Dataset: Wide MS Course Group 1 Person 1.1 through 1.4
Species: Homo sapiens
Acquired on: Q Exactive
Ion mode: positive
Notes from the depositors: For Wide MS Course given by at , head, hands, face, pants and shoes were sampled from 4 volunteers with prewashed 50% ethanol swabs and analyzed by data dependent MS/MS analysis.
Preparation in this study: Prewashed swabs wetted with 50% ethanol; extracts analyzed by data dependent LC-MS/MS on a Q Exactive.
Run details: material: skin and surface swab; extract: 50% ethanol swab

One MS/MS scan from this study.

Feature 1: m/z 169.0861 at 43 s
81.0704,60(C6H9+ (loss of C3H4O3))  95.0496,56(C6H7O+ (loss of C3H6O2))  95.0859,49(C7H11+ (loss of C2H2O3))  109.0287,45(C6H5O2+ (loss of C3H8O))  109.0651,92(C7H9O+ (loss of C2H4O2))  111.0444,100(C6H7O2+ (loss of C3H6O))  111.0806,56(C7H11O+ (loss of C2H2O2))  123.0805,86  125.0599,64(C7H9O2+ (loss of C2H4O))  141.0545,89(C7H9O3+ (loss of C2H4))  141.0909,64(C8H13O2+ (loss of CO))  151.0753,48(C9H11O2+ (loss of H2O))  153.0911,45  165.0070,45
Identity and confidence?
Ion formula C9H13O3+; adduct and structure open. May be an in-source fragment.
